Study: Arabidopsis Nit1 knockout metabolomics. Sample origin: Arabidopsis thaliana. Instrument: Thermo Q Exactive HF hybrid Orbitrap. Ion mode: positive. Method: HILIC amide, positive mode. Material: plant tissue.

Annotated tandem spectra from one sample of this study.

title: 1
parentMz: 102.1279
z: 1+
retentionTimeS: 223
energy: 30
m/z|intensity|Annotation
102.1279|10000|C6H16N+ (precursor)
74.0965|1735|C4H12N+ loss of C2H4
72.0809|321|C4H10N+ loss of C2H6
58.0654|785|C3H8N+ loss of C3H8
56.0499|262|
$$$$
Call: Ion C6H16N+, likely [M+H]+ of C6H15N; structure open. Class: Organonitrogen compounds. (p = 0.92).
Chance of each structure for C6H15N [M+H]+: 45% Triethylamine, CCN(CC)CC | 55% something else

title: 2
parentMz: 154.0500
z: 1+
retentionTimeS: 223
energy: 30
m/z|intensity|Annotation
154.0500|10000|C7H8NO3+ (precursor)
136.0392|165|C7H6NO2+ loss of H2O
126.0914|139|
126.0552|4087|C6H8NO2+ loss of CO
80.0498|130|
$$$$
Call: Composition C7H8NO3+; not identified further. (p = 0.99)

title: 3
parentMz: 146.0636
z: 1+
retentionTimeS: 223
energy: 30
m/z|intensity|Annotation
146.0633|10000|C6H12NOS+ (precursor)
129.0366|1350|C6H9OS+ loss of NH3
122.9697|757|
121.9661|1191|
101.0490|674|
101.0423|4766|C5H9S+ loss of CH3NO
98.0602|4009|C5H8NO+ loss of CH4S
87.0264|5669|C4H7S+ loss of C2H5NO
82.0652|5464|C5H8N+ loss of CH4OS
81.0337|738|C5H5O+ loss of CH7NS
75.0464|564|
65.0059|2104|CH5OS+ loss of C5H7N
61.0109|7407|C2H5S+ loss of C4H7NO
55.0546|7036|C4H7+ loss of C2H5NOS
$$$$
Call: Composition C6H12NOS+; not identified further. (p = 0.93)

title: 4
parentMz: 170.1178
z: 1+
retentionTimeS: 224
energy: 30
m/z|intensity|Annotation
170.1177|9165|C9H16NO2+ (precursor)
156.0293|1256|
153.0911|2500|C9H13O2+ loss of NH3
152.0708|3740|
142.1229|4824|C8H16NO+ loss of CO
135.0806|4641|C9H11O+ loss of H2O + NH3
125.0963|9434|C8H13O+ loss of CH3NO
124.1123|3982|C8H14N+ loss of CH2O2
109.1013|1105|C8H13+ loss of CH3NO2
107.0857|8516|C8H11+ loss of CH5NO2
100.1122|1151|C6H14N+ loss of C3H2O2
97.1013|10000|C7H13+ loss of C2H3NO2
93.0701|1523|C7H9+ loss of C2H7NO2
83.0856|6289|C6H11+ loss of C3H5NO2
81.0701|1128|C6H9+ loss of C3H7NO2
79.0544|2625|C6H7+ loss of C3H9NO2
67.0545|2297|C5H7+ loss of C4H9NO2
55.0546|3125|C4H7+ loss of C5H9NO2
$$$$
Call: Composition C9H16NO2+; not identified further. (p = 1.00)

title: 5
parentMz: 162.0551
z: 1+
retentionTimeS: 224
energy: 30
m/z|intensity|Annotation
162.0551|6465|C9H8NO2+ (precursor)
144.0445|1227|C9H6NO+ loss of H2O
134.0812|662|
134.0602|257|C8H8NO+ loss of CO
118.0652|10000|C8H8N+ loss of CO2
116.0496|359|C8H6N+ loss of CH2O2
91.0544|225|C7H7+ loss of C2HNO2
88.0395|279|
74.0602|246|
$$$$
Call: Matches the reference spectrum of Indole-3-carboxylic acid. Formula C9H7NO2, ion [M+H]+, structure c12ccccc1[nH]cc2C(=O)O. Belongs to Organoheterocyclic compounds / Indoles and derivatives.

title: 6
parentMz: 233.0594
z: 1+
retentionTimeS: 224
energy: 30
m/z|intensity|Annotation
233.0593|6958|C8H13N2O4S+ (precursor)
215.0489|4690|C8H11N2O3S+ loss of H2O
205.0643|439|C7H13N2O3S+ loss of CO
187.0538|1387|C7H11N2O2S+ loss of CH2O2
170.1174|532|
169.0608|6846|C7H9N2O3+ loss of CH4OS
160.0229|289|
158.0269|591|C6H8NO2S+ loss of C2H5NO2
143.0277|1025|C5H7N2OS+ loss of C3H6O3
142.9959|292|
140.0166|1421|C6H6NOS+ loss of C2H7NO3
130.0323|10000|C5H8NOS+ loss of C3H5NO3
116.0166|751|C4H6NOS+ loss of C4H7NO3
114.0374|5283|C5H8NS+ loss of C3H5NO4
112.0217|1263|C5H6NS+ loss of C3H7NO4
102.0371|434|C4H8NS+ loss of C4H5NO4
84.0445|4346|C4H6NO+ loss of C4H7NO3S
76.0395|1896|C2H6NO2+ loss of C6H7NO2S
$$$$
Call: Composition C8H13N2O4S+; not identified further. Class: Carboxylic acids and derivatives. (p = 0.99)

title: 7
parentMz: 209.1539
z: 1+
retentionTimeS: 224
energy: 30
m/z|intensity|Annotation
209.1538|8242|C13H21O2+ (precursor)
191.1432|2457|C13H19O+ loss of H2O
173.1326|1409|C13H17+ loss of 2 H2O
167.1433|10000|C11H19O+ loss of C2H2O
153.0912|2125|C9H13O2+ loss of C4H8
151.1120|6294|C10H15O+ loss of C3H6O
149.1328|1394|C11H17+ loss of C2H4O2
149.0963|1407|C10H13O+ loss of C3H8O
133.1013|2115|C10H13+ loss of C3H8O2
125.0963|2115|C8H13O+ loss of C5H8O
121.1013|1583|C9H13+ loss of C4H8O2
109.1014|2399|C8H13+ loss of C5H8O2
109.0649|2676|C7H9O+ loss of C6H12O
107.0855|1929|C8H11+ loss of C5H10O2
97.0650|1575|C6H9O+ loss of C7H12O
83.0856|3464|C6H11+ loss of C7H10O2
83.0493|4753|C5H7O+ loss of C8H14O
55.0546|3428|C4H7+ loss of C9H14O2
$$$$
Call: Composition C13H21O2+; not identified further. (p = 1.00)

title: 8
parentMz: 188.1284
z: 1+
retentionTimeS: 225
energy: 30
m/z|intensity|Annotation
171.1015|390|
170.1177|10000|C9H16NO2+ loss of H2O
153.0913|1720|C9H13O2+ loss of H2O + NH3
152.1080|586|C9H14NO+ loss of 2 H2O
142.1592|764|
142.1230|3071|C8H16NO+ loss of CH2O2
142.0321|699|
135.0806|1766|C9H11O+ loss of 2 H2O + NH3
132.1016|425|C6H14NO2+ loss of C3H4O
125.0962|2893|C8H13O+ loss of CH5NO2
124.1123|1790|C8H14N+ loss of CH2O2 + H2O
107.0857|2385|C8H11+ loss of CH7NO3
100.1119|405|C6H14N+ loss of C3H4O3
97.1013|2108|C7H13+ loss of C2H5NO3
86.0965|383|
83.0857|993|C6H11+ loss of C3H7NO3
79.0544|567|C6H7+ loss of C3H11NO3
67.0543|434|C5H7+ loss of C4H11NO3
$$$$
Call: Ion C9H18NO3+, likely [M+H]+ of C9H17NO3; structure open. Class: Fatty Acyls. (p = 0.97).
Chance of each structure for C9H17NO3 [M+H]+: 35% 9-amino-9-oxononanoic acid, NC(=O)CCCCCCCC(=O)O | 7% 8-amino-7-oxononanoic acid, CC(N)C(=O)CCCCCC(=O)O | 5% 8-amino-2-methyl-8-oxooctanoic acid, CC(CCCCCC(N)=O)C(=O)O | 53% something else

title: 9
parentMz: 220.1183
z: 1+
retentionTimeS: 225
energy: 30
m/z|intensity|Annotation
220.1182|5850|C9H18NO5+ (precursor)
202.1077|4102|C9H16NO4+ loss of H2O
184.0971|2323|C9H14NO3+ loss of 2 H2O
174.1127|270|C8H16NO3+ loss of CH2O2
166.0863|212|C9H12NO2+ loss of 3 H2O
160.0968|288|C7H14NO3+ loss of C2H4O2
156.1021|219|C8H14NO2+ loss of CH2O2 + H2O
142.0865|504|C7H12NO2+ loss of C2H6O3
124.0759|867|C7H10NO+ loss of C2H8O4
116.0344|1577|C4H6NO3+ loss of C5H12O2
103.0755|818|C5H11O2+ loss of C4H7NO3
100.0391|271|C4H6NO2+ loss of C5H12O3
98.0240|554|C4H4NO2+ loss of C5H14O3
95.0492|338|C6H7O+ loss of C3H11NO4
90.0551|10000|C3H8NO2+ loss of C6H10O3
85.0649|594|C5H9O+ loss of C4H9NO4
72.0446|674|C3H6NO+ loss of C6H12O4
69.0699|345|C5H9+ loss of C4H9NO5
$$$$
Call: [M+H]+ of pantothenic acid (C9H17NO5); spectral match. CC(C)(CO)C(O)C(=O)NCCC(=O)O. Belongs to Organic oxygen compounds > Organooxygen compounds.

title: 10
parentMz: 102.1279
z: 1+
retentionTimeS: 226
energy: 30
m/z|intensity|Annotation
102.1279|10000|C6H16N+ (precursor)
74.0965|1792|C4H12N+ loss of C2H4
72.0809|288|C4H10N+ loss of C2H6
58.0655|914|C3H8N+ loss of C3H8
56.0498|195|
$$$$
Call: Ion C6H16N+, likely [M+H]+ of C6H15N; structure open. Class: Organonitrogen compounds. (p = 0.92).
Chance of each structure for C6H15N [M+H]+: 45% Triethylamine, CCN(CC)CC | 55% something else

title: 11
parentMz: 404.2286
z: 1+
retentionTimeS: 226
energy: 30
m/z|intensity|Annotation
225.1488|1990|C13H21O3+ loss of C6H13NO5
225.1122|2421|C12H17O4+ loss of C7H17NO4
225.0760|1404|
207.1381|10000|C13H19O2+ loss of C6H15NO6
207.0656|5078|C11H11O4+ loss of C8H23NO4
189.1276|5542|C13H17O+
179.1070|952|C11H15O2+
165.1276|4041|C11H17O+
161.0961|1632|C11H13O+
151.0755|2319|C9H11O2+
149.0961|1410|C10H13O+
147.1170|1875|C11H15+
133.1016|1082|C10H13+
123.1170|7754|C9H15+
121.1012|963|C9H13+
109.0650|2454|C7H9O+
99.0443|1169|C5H7O2+
85.0285|5059|C4H5O2+
$$$$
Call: Ion C19H34NO8+, likely [M+NH4]+ of C19H30O8; structure open. (p = 0.99)

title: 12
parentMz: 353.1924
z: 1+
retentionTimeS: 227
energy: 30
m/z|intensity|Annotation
174.1128|7827|C8H16NO3+ loss of C6H13NO5
156.1021|2532|C8H14NO2+ loss of C6H15NO6
132.1023|2290|C6H14NO2+
128.1071|10000|C7H14NO+
86.0965|2903|C5H12N+
$$$$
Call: Composition C14H29N2O8+; not identified further. Class: Carboxylic acids and derivatives. (p = 1.00)

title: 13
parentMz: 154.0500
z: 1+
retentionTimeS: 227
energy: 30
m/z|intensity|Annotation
154.0500|10000|C7H8NO3+ (precursor)
136.0396|115|
126.0551|4028|C6H8NO2+ loss of CO
$$$$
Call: Ion C7H8NO3+, likely [M+H]+ of C7H7NO3; structure open. (p = 0.99)

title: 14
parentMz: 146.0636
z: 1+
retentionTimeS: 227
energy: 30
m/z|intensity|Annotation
146.0630|10000|C6H12NOS+ (precursor)
129.0368|889|C6H9OS+ loss of NH3
121.9663|1070|
101.0422|5942|C5H9S+ loss of CH3NO
98.0603|4727|C5H8NO+ loss of CH4S
87.0264|4443|C4H7S+ loss of C2H5NO
86.0603|967|C4H8NO+ loss of C2H4S
82.0653|5845|C5H8N+ loss of CH4OS
81.0334|760|C5H5O+ loss of CH7NS
75.0264|997|C3H7S+ loss of C3H5NO
71.0480|602|
70.0653|1085|C4H8N+ loss of C2H4OS
65.0057|3052|CH5OS+ loss of C5H7N
61.0109|7520|C2H5S+ loss of C4H7NO
55.0546|7827|C4H7+ loss of C2H5NOS
$$$$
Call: Composition C6H12NOS+; not identified further. Class: Sulfoxides. (p = 1.00)

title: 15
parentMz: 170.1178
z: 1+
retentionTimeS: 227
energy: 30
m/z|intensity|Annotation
170.1174|9067|C9H16NO2+ (precursor)
156.0294|2452|
153.0912|2310|C9H13O2+ loss of NH3
152.0707|2812|
142.1228|4243|C8H16NO+ loss of CO
135.0805|4526|C9H11O+ loss of H2O + NH3
125.0963|9966|C8H13O+ loss of CH3NO
124.1122|4609|C8H14N+ loss of CH2O2
109.1013|1149|C8H13+ loss of CH3NO2
107.0856|8618|C8H11+ loss of CH5NO2
97.1013|10000|C7H13+ loss of C2H3NO2
93.0700|1779|C7H9+ loss of C2H7NO2
86.0601|1135|C4H8NO+ loss of C5H8O
83.0856|6191|C6H11+ loss of C3H5NO2
81.0700|1091|C6H9+ loss of C3H7NO2
79.0544|2966|C6H7+ loss of C3H9NO2
67.0545|2275|C5H7+ loss of C4H9NO2
55.0546|3181|C4H7+ loss of C5H9NO2
$$$$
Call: Composition C9H16NO2+; not identified further. (p = 1.00)

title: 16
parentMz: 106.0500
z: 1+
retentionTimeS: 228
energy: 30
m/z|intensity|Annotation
106.0501|325|C3H8NO3+ (precursor)
88.0395|1821|C3H6NO2+ loss of H2O
64.9275|5146|
60.0447|10000|C2H6NO+ loss of CH2O2
$$$$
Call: Ion C3H8NO3+, likely [M+H]+ of C3H7NO3; structure open. Class: Carboxylic acids and derivatives. (p = 0.98).
Chance of each structure for C3H7NO3 [M+H]+: 41% SERINE, NC(CO)C(=O)O | 59% something else

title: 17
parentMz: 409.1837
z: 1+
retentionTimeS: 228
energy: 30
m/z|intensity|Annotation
409.1836|10000|C19H30NaO8+ (precursor)
247.1293|79|
247.0942|306|C12H16NaO4+ loss of C7H14O4
185.0423|90|C6H10NaO5+
$$$$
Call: Ion C19H30NaO8+, likely [M+Na]+ of C19H30O8; structure open. (p = 0.98)

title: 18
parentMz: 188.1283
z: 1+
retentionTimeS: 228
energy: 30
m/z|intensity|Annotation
171.1018|312|
170.1178|10000|C9H16NO2+ loss of H2O
153.0913|1681|C9H13O2+ loss of H2O + NH3
152.1067|605|C9H14NO+ loss of 2 H2O
142.1590|384|
142.1229|2502|C8H16NO+ loss of CH2O2
142.0330|681|
135.0806|1763|C9H11O+ loss of 2 H2O + NH3
125.0963|2644|C8H13O+ loss of CH5NO2
124.1121|1572|C8H14N+ loss of CH2O2 + H2O
107.0857|2073|C8H11+ loss of CH7NO3
97.1014|1697|C7H13+ loss of C2H5NO3
83.0857|720|C6H11+ loss of C3H7NO3
79.0544|679|C6H7+ loss of C3H11NO3
67.0544|380|
$$$$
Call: Ion C9H18NO3+, likely [M+H]+ of C9H17NO3; structure open. Class: Fatty Acyls. (p = 0.98).
Chance of each structure for C9H17NO3 [M+H]+: 35% 9-amino-9-oxononanoic acid, NC(=O)CCCCCCCC(=O)O | 7% 8-amino-7-oxononanoic acid, CC(N)C(=O)CCCCCC(=O)O | 5% 8-amino-2-methyl-8-oxooctanoic acid, CC(CCCCCC(N)=O)C(=O)O | 53% something else

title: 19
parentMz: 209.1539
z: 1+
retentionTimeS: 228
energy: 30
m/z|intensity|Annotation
209.1539|10000|C13H21O2+ (precursor)
191.1431|6772|C13H19O+ loss of H2O
191.1071|2288|
167.1433|7778|C11H19O+ loss of C2H2O
163.1121|3499|C11H15O+ loss of C2H6O
153.0911|4438|C9H13O2+ loss of C4H8
151.1120|4958|C10H15O+ loss of C3H6O
149.0961|2798|C10H13O+ loss of C3H8O
133.1014|3518|C10H13+ loss of C3H8O2
121.1012|3184|C9H13+ loss of C4H8O2
109.1013|2791|C8H13+ loss of C5H8O2
109.0649|4329|C7H9O+ loss of C6H12O
107.0855|3340|C8H11+ loss of C5H10O2
97.0650|2469|C6H9O+ loss of C7H12O
95.0493|3708|C6H7O+ loss of C7H14O
83.0857|3096|C6H11+ loss of C7H10O2
83.0492|4636|C5H7O+ loss of C8H14O
55.0546|3330|C4H7+ loss of C9H14O2
$$$$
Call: Composition C13H21O2+; not identified further. (p = 1.00)

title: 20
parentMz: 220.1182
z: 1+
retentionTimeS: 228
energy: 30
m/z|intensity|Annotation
220.1183|5449|C9H18NO5+ (precursor)
213.8382|667|
202.1077|4277|C9H16NO4+ loss of H2O
184.0971|2297|C9H14NO3+ loss of 2 H2O
174.1130|264|C8H16NO3+ loss of CH2O2
142.0869|551|C7H12NO2+ loss of C2H6O3
124.0758|873|C7H10NO+ loss of C2H8O4
116.0343|1542|C4H6NO3+ loss of C5H12O2
103.0755|854|C5H11O2+ loss of C4H7NO3
98.0239|646|C4H4NO2+ loss of C5H14O3
95.0490|408|C6H7O+ loss of C3H11NO4
90.0551|10000|C3H8NO2+ loss of C6H10O3
87.0804|275|C5H11O+ loss of C4H7NO4
85.0650|588|C5H9O+ loss of C4H9NO4
72.0447|764|C3H6NO+ loss of C6H12O4
69.0700|408|C5H9+ loss of C4H9NO5
$$$$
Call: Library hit: pantothenic acid; C9H17NO5; [M+H]+; CC(C)(CO)C(O)C(=O)NCCC(=O)O. Belongs to Organic oxygen compounds > Organooxygen compounds.

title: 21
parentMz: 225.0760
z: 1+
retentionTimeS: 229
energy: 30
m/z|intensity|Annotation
207.1379|2791|
207.0653|10000|C11H11O4+ loss of H2O
192.0420|1139|C10H8O4+•
189.1275|1004|
175.0391|6099|C10H7O3+ loss of CH6O2
161.1330|384|
149.0962|1667|
147.1166|497|
147.0441|2084|C9H7O2+ loss of C2H6O3
123.1169|7129|
121.1013|800|
119.0493|1431|C8H7O+ loss of C3H6O4
109.1013|1011|C8H13+ loss of C3O5
107.0855|426|C8H11+ loss of C3H2O5
95.0856|482|C7H11+ loss of C4H2O5
91.0541|406|C7H7+ loss of C4H6O5
85.0285|6631|C4H5O2+ loss of C7H8O3
81.0701|664|C6H9+ loss of C5H4O5
$$$$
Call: Sinapic acid, COc1cc(C=CC(=O)O)cc(OC)c1O or a close isomer (C11H12O5, [M+H]+). (p = 0.90).
Chance of each structure for C11H12O5 [M+H]+: 49% Sinapic acid, COc1cc(C=CC(=O)O)cc(OC)c1O | 4% 3-(3-hydroxy-4,5-dimethoxyphenyl)prop-2-enoic acid, COc1cc(C=CC(=O)O)cc(O)c1OC | 47% something else

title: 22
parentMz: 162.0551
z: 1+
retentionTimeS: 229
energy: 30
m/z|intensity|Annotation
162.0551|6870|C9H8NO2+ (precursor)
144.0656|201|
144.0447|1050|C9H6NO+ loss of H2O
134.0813|336|
134.0598|211|
118.0652|10000|C8H8N+ loss of CO2
116.0499|320|
88.0394|207|
$$$$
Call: Composition C9H8NO2+; not identified further. Class: Indoles and derivatives. (p = 1.00)

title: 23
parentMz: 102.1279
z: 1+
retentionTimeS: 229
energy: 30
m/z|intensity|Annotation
102.1279|10000|C6H16N+ (precursor)
74.0965|1736|C4H12N+ loss of C2H4
72.0808|286|C4H10N+ loss of C2H6
60.0446|89|
58.0655|748|C3H8N+ loss of C3H8
56.0500|228|
$$$$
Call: Ion C6H16N+, likely [M+H]+ of C6H15N; structure open. Class: Organonitrogen compounds. (p = 0.92).
Chance of each structure for C6H15N [M+H]+: 45% Triethylamine, CCN(CC)CC | 55% something else

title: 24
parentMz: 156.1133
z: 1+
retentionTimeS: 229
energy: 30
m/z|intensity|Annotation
156.1137|1826|C7H14N3O+ (precursor)
139.0757|587|
138.0916|219|
128.1071|991|
112.0757|539|C6H10NO+ loss of CH4N2
111.0918|10000|C6H11N2+ loss of CH3NO
110.0964|348|
110.0716|217|
110.0599|204|
95.0854|240|
93.0699|317|
86.0965|1254|C5H12N+ loss of C2H2N2O
84.0809|1437|C5H10N+ loss of C2H4N2O
83.0856|1431|C6H11+ loss of CH3N3O
69.0700|657|C5H9+ loss of C2H5N3O
55.0545|325|
$$$$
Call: Ion C7H14N3O+, likely [M+H]+ of C7H13N3O; structure open. Class: Carboxylic acids and derivatives. (p = 0.71)

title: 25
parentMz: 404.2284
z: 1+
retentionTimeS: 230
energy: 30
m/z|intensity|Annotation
225.1492|2401|C13H21O3+ loss of C6H13NO5
225.1126|1729|C12H17O4+ loss of C7H17NO4
207.1381|10000|C13H19O2+ loss of C6H15NO6
207.0656|2637|C11H11O4+ loss of C8H23NO4
189.1276|4697|C13H17O+
179.1070|1000|C11H15O2+
165.1278|1188|C11H17O+
161.0963|1359|C11H13O+
151.0755|2322|C9H11O2+
149.0964|1327|C10H13O+
147.1170|1409|C11H15+
133.1011|878|C10H13+
123.1170|8013|C9H15+
121.1015|799|C9H13+
109.1012|787|C8H13+
109.0649|2136|C7H9O+
99.0442|711|C5H7O2+
85.0285|4973|C4H5O2+
$$$$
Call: Ion C19H34NO8+, likely [M+NH4]+ of C19H30O8; structure open. (p = 0.99)

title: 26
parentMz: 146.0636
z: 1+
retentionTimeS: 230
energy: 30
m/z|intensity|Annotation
146.0630|10000|C6H12NOS+ (precursor)
133.9091|798|
129.0370|1192|C6H9OS+ loss of NH3
122.9701|1044|
121.9662|1864|
103.0968|770|
102.0547|717|
101.0422|6602|C5H9S+ loss of CH3NO
98.0602|4707|C5H8NO+ loss of CH4S
87.0265|5405|C4H7S+ loss of C2H5NO
86.0605|1144|C4H8NO+ loss of C2H4S
82.0651|4856|C5H8N+ loss of CH4OS
81.0338|1771|C5H5O+ loss of CH7NS
65.0058|3364|CH5OS+ loss of C5H7N
61.0110|7930|C2H5S+ loss of C4H7NO
55.0546|8530|C4H7+ loss of C2H5NOS
$$$$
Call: Composition C6H12NOS+; not identified further. Class: Sulfoxides. (p = 1.00)

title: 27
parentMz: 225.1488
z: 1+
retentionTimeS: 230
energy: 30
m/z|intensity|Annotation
225.1490|806|C13H21O3+ (precursor)
207.1380|3376|C13H19O2+ loss of H2O
207.0654|9873|
192.0417|1268|
189.1275|1148|C13H17O+ loss of 2 H2O
175.0392|6963|
149.0963|2078|C10H13O+ loss of C3H8O2
147.1169|499|C11H15+ loss of C2H6O3
147.0442|2334|
125.0598|603|C7H9O2+ loss of C6H12O
123.1169|10000|C9H15+ loss of C4H6O3
121.1015|1001|C9H13+ loss of C4H8O3
119.0493|1935|C8H7O+ loss of C5H14O2
109.1011|1259|C8H13+ loss of C5H8O3
95.0854|644|C7H11+ loss of C6H10O3
91.0543|532|C7H7+ loss of C6H14O3
85.0285|9595|C4H5O2+ loss of C9H16O
81.0700|703|C6H9+ loss of C7H12O3
$$$$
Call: Ion C13H21O3+, likely [M+H]+ of C13H20O3; structure open. (p = 0.92)

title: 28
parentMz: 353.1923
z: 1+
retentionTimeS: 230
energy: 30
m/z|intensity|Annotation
174.1127|9102|C8H16NO3+ loss of C6H13NO5
156.1021|3215|C8H14NO2+ loss of C6H15NO6
132.1021|2196|C6H14NO2+
128.1071|10000|C7H14NO+
86.0965|2175|C5H12N+
$$$$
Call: Composition C14H29N2O8+; not identified further. Class: Carboxylic acids and derivatives. (p = 1.00)

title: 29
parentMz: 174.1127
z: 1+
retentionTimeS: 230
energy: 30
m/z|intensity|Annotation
174.1119|324|C8H16NO3+ (precursor)
156.1021|1182|C8H14NO2+ loss of H2O
156.0653|351|
139.0755|613|C8H11O2+ loss of H2O + NH3
132.1020|2008|C6H14NO2+ loss of C2H2O
128.1070|6152|C7H14NO+ loss of CH2O2
128.0710|345|
114.0550|374|
111.0808|289|
110.0965|482|C7H12N+ loss of CH2O2 + H2O
86.0965|10000|C5H12N+ loss of C3H4O3
84.0445|253|
83.0857|367|
69.0700|411|C5H9+ loss of C3H7NO3
$$$$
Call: Composition C8H16NO3+; not identified further. Class: Carboxylic acids and derivatives. (p = 1.00)
